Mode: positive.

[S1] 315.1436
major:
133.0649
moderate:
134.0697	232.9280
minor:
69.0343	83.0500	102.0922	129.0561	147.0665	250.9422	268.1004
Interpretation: C15H23O7+; most likely C15H22O7 as [M+H]+. No structure assigned. Likely class: Benzene and substituted derivatives. Estimated probability 0.96. tR 2.3 min.
Chance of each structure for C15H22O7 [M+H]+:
- [(2S,3R,4R,5R)-2,3,4,5,6-pentahydroxyhexyl] 4-ethylbenzoate, CCc1ccc(C(=O)OCC(O)C(O)C(O)C(O)CO)cc1: 0.35
- not listed: 0.65
Annotated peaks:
- m/z 69.0343 C4H5O+
- m/z 133.0649 C9H9O+

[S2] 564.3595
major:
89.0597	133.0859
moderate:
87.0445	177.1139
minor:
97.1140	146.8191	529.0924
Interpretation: The ion is C24H54NO13+. Estimated probability 1.00. tR 2.4 min.
Annotated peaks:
- m/z 87.0445 C4H7O2+
- m/z 89.0597 C4H9O2+
- m/z 133.0859 C6H13O3+

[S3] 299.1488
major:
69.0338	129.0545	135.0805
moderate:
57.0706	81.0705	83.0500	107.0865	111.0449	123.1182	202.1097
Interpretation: C15H23O6+; most likely C15H22O6 as [M+H]+. No structure assigned. Estimated probability 0.93. tR 2.5 min.
Chance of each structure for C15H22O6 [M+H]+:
- Cc1ccc(C2OCC(O)C(C(O)C(O)CO)O2)cc1C: 0.14
- Cc1ccc(C2OC(CO)C(O)C(C(O)CO)O2)cc1C: 0.11
- Cc1ccc(C2OCC(O)C(C(O)C(O)CO)O2)c(C)c1: 0.05
- not listed: 0.70
Annotated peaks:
- m/z 57.0706 C4H9+
- m/z 69.0338 C4H5O+
- m/z 81.0705 C6H9+
- m/z 83.0500 C5H7O+
- m/z 107.0865 C8H11+
- m/z 111.0449 C6H7O2+
- m/z 129.0545 C6H9O3+
- m/z 135.0805 C9H11O+

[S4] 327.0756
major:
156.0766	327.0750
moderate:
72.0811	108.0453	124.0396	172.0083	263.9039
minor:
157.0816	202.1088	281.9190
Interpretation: C12H15N4O5S+; most likely C12H14N4O5S as [M+H]+. No structure assigned. Likely class: Benzene and substituted derivatives. Estimated probability 0.99. tR 2.8 min.
Chance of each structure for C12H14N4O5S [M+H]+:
- COc1cc(NS(=O)(=O)c2ccc(N)c(O)c2)nc(OC)n1 (in silico): 0.09
- COc1cc(OC)nc(NS(=O)(=O)c2ccc(N)c(O)c2)n1 (in silico): 0.03
- not listed: 0.88
Annotated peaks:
- m/z 72.0811 C4H10N+
- m/z 108.0453 C6H6NO+
- m/z 124.0396 C6H6NO2+
- m/z 156.0766 C6H10N3O2+
- m/z 327.0750 precursor

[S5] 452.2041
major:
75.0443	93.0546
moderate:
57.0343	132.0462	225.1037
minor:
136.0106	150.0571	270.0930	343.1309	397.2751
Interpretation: C21H30N3O8+; most likely C21H26N2O8 as [M+NH4]+. No structure assigned. Likely class: Benzene and substituted derivatives. Estimated probability 0.93. tR 2.9 min.
Chance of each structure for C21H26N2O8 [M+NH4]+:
- O=C(Nc1ccc(Cc2ccc(NC(=O)OCC(O)CO)cc2)cc1)OCC(O)CO (in silico): 0.21
- O=C(Nc1ccc(Cc2ccc(NC(=O)OC(CO)CO)cc2)cc1)OC(CO)CO: 0.06
- not listed: 0.73
Annotated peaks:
- m/z 57.0343 C3H5O+
- m/z 75.0443 C3H7O2+
- m/z 93.0546 C3H9O3+
- m/z 225.1037 C14H13N2O+
- m/z 270.0930 C7H16N3O8+
- m/z 343.1309 C18H19N2O5+

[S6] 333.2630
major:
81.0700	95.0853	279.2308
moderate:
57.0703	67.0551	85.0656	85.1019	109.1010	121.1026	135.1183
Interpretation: Level 3: related to FA 18:1;O2, with +H2O (+18.0106 Da). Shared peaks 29, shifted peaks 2. Ion formula C18H37O5+. The link is tentative. tR 4.4 min.
Annotated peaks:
- m/z 57.0703 C4H9+
- m/z 67.0551 C5H7+
- m/z 81.0700 C6H9+
- m/z 85.0656 C5H9O+
- m/z 85.1019 C6H13+
- m/z 95.0853 C7H11+
- m/z 109.1010 C8H13+
- m/z 279.2308 C18H31O2+ (3 H2O lost)

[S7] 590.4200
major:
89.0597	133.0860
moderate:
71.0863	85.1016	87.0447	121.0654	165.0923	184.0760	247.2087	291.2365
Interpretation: The ion is C31H60NO9+. Likely class: Phenol ethers. Estimated probability 1.00. tR 5.1 min.
Annotated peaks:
- m/z 71.0863 C5H11+
- m/z 85.1016 C6H13+
- m/z 87.0447 C4H7O2+
- m/z 121.0654 C8H9O+
- m/z 165.0923 C10H13O2+
- m/z 184.0760 C12H10NO+

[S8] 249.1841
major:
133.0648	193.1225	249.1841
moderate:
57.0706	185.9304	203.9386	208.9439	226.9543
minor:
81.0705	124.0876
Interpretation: C16H25O2+; most likely C16H24O2 as [M+H]+. No structure assigned. Estimated probability 0.93. tR 5.2 min.
Chance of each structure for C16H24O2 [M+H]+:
- 3',5'-Bis(tert-butyl)-4'-hydroxyacetophenone, CC(=O)c1cc(C(C)(C)C)c(O)c(C(C)(C)C)c1: 0.17
- 1-(3,5-dibutyl-4-hydroxyphenyl)ethanone, CCCCc1cc(C(C)=O)cc(CCCC)c1O: 0.05
- not listed: 0.78
Annotated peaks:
- m/z 57.0706 C4H9+
- m/z 81.0705 C6H9+
- m/z 133.0648 C9H9O+
- m/z 193.1225 C12H17O2+ (C4H8 lost)
- m/z 249.1841 precursor

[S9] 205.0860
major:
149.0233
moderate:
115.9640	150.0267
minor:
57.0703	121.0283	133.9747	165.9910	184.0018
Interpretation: The ion is C12H13O3+. Estimated probability 0.99. tR 5.3 min.
Chance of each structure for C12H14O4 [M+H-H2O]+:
- Monobutyl phthalate, CCCCOC(=O)c1ccccc1C(=O)O: 0.41
- not listed: 0.59
Annotated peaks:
- m/z 57.0703 C4H9+
- m/z 149.0233 C8H5O3+ (C4H8 lost)

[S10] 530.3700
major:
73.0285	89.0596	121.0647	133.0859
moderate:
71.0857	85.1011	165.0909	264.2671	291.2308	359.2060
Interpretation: The ion is C28H52NO8+. Estimated probability 0.91. tR 5.5 min.
Annotated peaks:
- m/z 71.0857 C5H11+
- m/z 73.0285 C3H5O2+
- m/z 85.1011 C6H13+
- m/z 121.0647 C8H9O+
- m/z 165.0909 C10H13O2+
- m/z 264.2671 C18H34N+
- m/z 291.2308 C19H31O2+
- m/z 359.2060 C18H31O7+

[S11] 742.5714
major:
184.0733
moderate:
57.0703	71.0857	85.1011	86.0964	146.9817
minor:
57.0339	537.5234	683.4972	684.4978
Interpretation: C42H81NO7P+; most likely C42H80NO7P as [M+H]+. No structure assigned. Likely class: Glycerophospholipids. Estimated probability 0.95. tR 5.9 min.
Annotated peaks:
- m/z 57.0339 C3H5O+
- m/z 57.0703 C4H9+
- m/z 71.0857 C5H11+
- m/z 85.1011 C6H13+
- m/z 86.0964 C5H12N+
- m/z 184.0733 C5H15NO4P+
- m/z 683.4972 C39H72O7P+ (C3H9N lost)

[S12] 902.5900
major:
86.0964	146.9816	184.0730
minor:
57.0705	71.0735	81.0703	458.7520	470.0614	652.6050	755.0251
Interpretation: The ion is C49H86NNaO10P+. This ion alone may not settle the call. Estimated probability 0.94. tR 6.0 min.
Annotated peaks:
- m/z 57.0705 C4H9+
- m/z 81.0703 C6H9+
- m/z 86.0964 C5H12N+
- m/z 146.9816 C2H5NaO4P+

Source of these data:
MS platform: Q Exactive
Run type: blank
Method: C18 RP-UHPLC, positive mode, Q Exactive
Title: ONR HumanStudy
Keywords: Sleep
